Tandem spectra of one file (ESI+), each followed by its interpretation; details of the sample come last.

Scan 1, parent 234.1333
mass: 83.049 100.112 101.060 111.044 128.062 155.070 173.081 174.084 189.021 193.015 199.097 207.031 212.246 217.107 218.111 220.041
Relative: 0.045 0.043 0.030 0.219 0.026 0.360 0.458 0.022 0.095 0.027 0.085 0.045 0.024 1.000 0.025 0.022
label: [C5H7O+ (loss of C5H13NO4)] - - [C6H7O2+ (loss of C4H13NO3)] - [C8H11O3+ (loss of C2H9NO2)] [C8H13O4+ (loss of C2H7NO)] - - - [C10H15O4+ (loss of H2O + NH3)] - - [C10H17O5+ (loss of NH3)] - -
What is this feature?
Composition C10H20NO5+; not identified further. Observed at 441 s.

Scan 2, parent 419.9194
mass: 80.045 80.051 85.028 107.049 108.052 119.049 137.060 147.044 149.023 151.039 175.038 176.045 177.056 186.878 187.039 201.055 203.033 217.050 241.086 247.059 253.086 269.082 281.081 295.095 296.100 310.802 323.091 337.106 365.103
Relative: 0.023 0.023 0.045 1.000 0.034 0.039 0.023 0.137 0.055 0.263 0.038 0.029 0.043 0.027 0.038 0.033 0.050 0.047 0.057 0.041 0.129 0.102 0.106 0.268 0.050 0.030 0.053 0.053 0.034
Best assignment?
No confident match or formula. Observed at 444 s.

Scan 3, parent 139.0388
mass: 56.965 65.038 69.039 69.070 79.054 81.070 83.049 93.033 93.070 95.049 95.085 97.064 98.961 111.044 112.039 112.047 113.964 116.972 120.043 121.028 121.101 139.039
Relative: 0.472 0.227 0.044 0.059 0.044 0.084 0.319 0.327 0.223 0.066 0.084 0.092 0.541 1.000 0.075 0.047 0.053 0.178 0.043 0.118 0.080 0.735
label: - [C5H5+ (loss of C2H2O3)] - - - - [C5H7O+ (loss of C2O2)] [C6H5O+ (loss of CH2O2)] - [C6H7O+ (loss of CO2)] - - - [C6H7O2+ (loss of CO)] - - - - - [C7H5O2+ (loss of H2O)] - [precursor]
What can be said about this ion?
Composition C7H7O3+; not identified further. Observed at 446 s.

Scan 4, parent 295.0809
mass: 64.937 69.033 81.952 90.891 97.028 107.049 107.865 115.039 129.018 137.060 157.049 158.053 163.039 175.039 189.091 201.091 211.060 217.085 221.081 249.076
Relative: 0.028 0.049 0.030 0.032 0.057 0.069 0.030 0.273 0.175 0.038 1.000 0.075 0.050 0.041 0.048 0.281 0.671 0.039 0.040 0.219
label: - [C4H5O+] - - [C5H5O2+ (loss of C9H10O5)] [C7H7O+ (loss of C7H8O6)] - [C5H7O3+ (loss of C9H8O4)] [C5H5O4+ (loss of C9H10O3)] - [C7H9O4+ (loss of C7H6O3)] - [C9H7O3+ (loss of C5H8O4)] [C10H7O3+ (loss of C4H8O4)] [C12H13O2+ (loss of C2H2O5)] - [C10H11O5+ (loss of C4H4O2)] - [C12H13O4+ (loss of C2H2O3)] [C13H13O5+ (loss of CH2O2)]
What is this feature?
Composition C14H15O7+; not identified further. Observed at 443 s.

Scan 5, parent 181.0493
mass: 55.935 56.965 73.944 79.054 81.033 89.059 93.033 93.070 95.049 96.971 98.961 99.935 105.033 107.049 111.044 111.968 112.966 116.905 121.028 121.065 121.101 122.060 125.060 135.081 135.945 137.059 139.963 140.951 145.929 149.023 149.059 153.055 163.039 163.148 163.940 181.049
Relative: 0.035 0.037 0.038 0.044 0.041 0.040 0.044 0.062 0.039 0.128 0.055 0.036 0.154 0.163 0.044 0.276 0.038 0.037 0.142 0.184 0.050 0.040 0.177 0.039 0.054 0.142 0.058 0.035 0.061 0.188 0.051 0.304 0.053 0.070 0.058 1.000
label: - - - [C6H7+ (loss of C3H2O4)] [C5H5O+ (loss of C4H4O3)] - [C6H5O+ (loss of C3H4O3)] [C7H9+ (loss of C2O4)] [C6H7O+ (loss of C3H2O3)] - - - [C7H5O+ (loss of C2H4O3)] [C7H7O+ (loss of C2H2O3)] [C6H7O2+ (loss of C3H2O2)] - - - [C7H5O2+ (loss of C2H4O2)] - - - [C7H9O2+ (loss of C2O2)] - - [C8H9O2+ (loss of CO2)] - - - [C8H5O3+ (loss of CH4O)] - [C8H9O3+ (loss of CO)] [C9H7O3+ (loss of H2O)] - - [precursor]
What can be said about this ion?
Composition C9H9O4+; not identified further. Possibly formed in the source. Observed at 437 s.

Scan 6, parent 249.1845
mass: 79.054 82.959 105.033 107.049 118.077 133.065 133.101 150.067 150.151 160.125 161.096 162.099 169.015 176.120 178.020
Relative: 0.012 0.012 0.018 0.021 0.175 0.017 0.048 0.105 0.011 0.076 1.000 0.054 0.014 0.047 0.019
label: - - - - [C9H10+•] - [C10H13+ (loss of C6H12O2)] [C9H10O2+•] - - [C11H13O+ (loss of C5H12O)] - - - -
Identity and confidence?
Composition C16H25O2+; not identified further. Possibly formed in the source. Observed at 445 s.

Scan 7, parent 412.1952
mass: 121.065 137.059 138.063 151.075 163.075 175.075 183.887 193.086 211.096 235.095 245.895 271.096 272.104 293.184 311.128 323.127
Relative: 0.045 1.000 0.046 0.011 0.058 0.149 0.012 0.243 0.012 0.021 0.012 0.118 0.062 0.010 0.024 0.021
label: [C8H9O+] [C8H9O2+] - - [C10H11O2+] [C11H11O2+] - [C11H13O3+] - - - - - - - -
What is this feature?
Likely formula C20H26O8 ([M+NH4]+, ion C20H30NO8+). Observed at 439 s.

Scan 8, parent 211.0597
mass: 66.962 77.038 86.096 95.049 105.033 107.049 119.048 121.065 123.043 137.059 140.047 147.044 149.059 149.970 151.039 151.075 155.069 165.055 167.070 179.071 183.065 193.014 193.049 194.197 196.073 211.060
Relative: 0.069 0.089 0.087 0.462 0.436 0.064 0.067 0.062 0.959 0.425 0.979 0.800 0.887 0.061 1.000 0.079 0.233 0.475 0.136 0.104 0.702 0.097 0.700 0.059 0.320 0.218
label: - [C6H5+ (loss of C4H6O5)] - [C6H7O+ (loss of C4H4O4)] [C7H5O+ (loss of C3H6O4)] [C7H7O+ (loss of C3H4O4)] [C8H7O+ (loss of C2H4O4)] [C8H9O+ (loss of C2H2O4)] [C7H7O2+ (loss of C3H4O3)] [C8H9O2+ (loss of C2H2O3)] [C7H8O3+•] [C9H7O2+ (loss of CH2O2 + H2O)] [C9H9O2+ (loss of CH2O3)] - [C8H7O3+ (loss of C2H4O2)] - [C8H11O3+ (loss of C2O2)] [C9H9O3+ (loss of CH2O2)] [C9H11O3+ (loss of CO2)] - [C9H11O4+ (loss of CO)] - [C10H9O4+ (loss of H2O)] - - [precursor]
What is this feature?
Composition C10H11O5+; not identified further. Observed at 439 s.

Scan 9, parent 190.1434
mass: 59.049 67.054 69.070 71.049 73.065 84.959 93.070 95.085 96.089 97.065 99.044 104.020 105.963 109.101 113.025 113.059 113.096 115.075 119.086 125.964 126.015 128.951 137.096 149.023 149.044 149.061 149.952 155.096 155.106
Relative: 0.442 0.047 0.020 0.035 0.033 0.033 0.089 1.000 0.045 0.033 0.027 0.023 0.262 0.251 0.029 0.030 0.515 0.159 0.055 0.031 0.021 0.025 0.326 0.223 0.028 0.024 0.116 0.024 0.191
label: [C3H7O+ (loss of C6H13NO2)] [C5H7+ (loss of C4H13NO3)] - - - - [C7H9+ (loss of C2H11NO3)] [C7H11+ (loss of C2H9NO3)] - - - - - [C8H13+ (loss of CH7NO3)] - - [C7H13O+ (loss of C2H7NO2)] [C6H11O2+ (loss of C3H9NO)] [C9H11+ (loss of H9NO3)] - - - [C9H13O+ (loss of 2 H2O + NH3)] - - - - - [C9H15O2+ (loss of H2O + NH3)]
Annotation?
Likely formula C9H16O3 ([M+NH4]+, ion C9H20NO3+). Observed at 439 s.

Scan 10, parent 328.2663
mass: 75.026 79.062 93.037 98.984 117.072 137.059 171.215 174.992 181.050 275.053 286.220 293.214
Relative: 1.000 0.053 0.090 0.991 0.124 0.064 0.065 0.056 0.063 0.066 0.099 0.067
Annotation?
Unassigned. Observed at 447 s.

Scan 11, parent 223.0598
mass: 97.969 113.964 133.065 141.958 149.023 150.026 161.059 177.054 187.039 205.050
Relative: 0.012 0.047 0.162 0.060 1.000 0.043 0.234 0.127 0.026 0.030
label: - - [C9H9O+ (loss of C2H2O4)] - [C8H5O3+ (loss of C3H6O2)] - [C10H9O2+ (loss of CH2O3)] [C10H9O3+ (loss of CH2O2)] - -
Identity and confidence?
Likely formula C11H10O5 ([M+H]+, ion C11H11O5+). Observed at 441 s.
Ranked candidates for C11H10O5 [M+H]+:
- 2-Succinylbenzoate, O=C(O)CCC(=O)c1ccccc1C(=O)O: 0.28
- not listed: 0.72

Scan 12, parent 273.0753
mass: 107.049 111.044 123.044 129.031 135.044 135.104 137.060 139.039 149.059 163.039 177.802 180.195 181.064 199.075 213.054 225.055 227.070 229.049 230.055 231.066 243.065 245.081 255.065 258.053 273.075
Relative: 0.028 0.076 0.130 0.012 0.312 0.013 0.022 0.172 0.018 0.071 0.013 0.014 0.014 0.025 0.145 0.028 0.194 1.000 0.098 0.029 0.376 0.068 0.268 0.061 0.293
label: - [C6H7O2+ (loss of C9H6O3)] [C7H7O2+ (loss of C8H6O3)] - [C8H7O2+ (loss of C7H6O3)] - - [C7H7O3+ (loss of C8H6O2)] - [C9H7O3+ (loss of C6H6O2)] - - - - [C13H9O3+ (loss of C2H4O2)] - [C14H11O3+ (loss of CH2O2)] [C13H9O4+ (loss of C2H4O)] - - [C14H11O4+ (loss of CH2O)] [C14H13O4+ (loss of CO)] [C15H11O4+ (loss of H2O)] - [precursor]
Which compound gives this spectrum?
Composition C15H13O5+; not identified further. Observed at 448 s.

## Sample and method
The study covers: Aspergillaceae sp., Meruliaceae sp.
MS platform: Q Exactive Plus
Study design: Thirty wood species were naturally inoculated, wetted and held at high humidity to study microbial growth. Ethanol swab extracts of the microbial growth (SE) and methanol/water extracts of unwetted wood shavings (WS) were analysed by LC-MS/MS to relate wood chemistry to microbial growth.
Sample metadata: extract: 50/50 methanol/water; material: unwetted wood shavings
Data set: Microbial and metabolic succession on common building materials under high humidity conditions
Keywords: metabolomics, built environment, wood
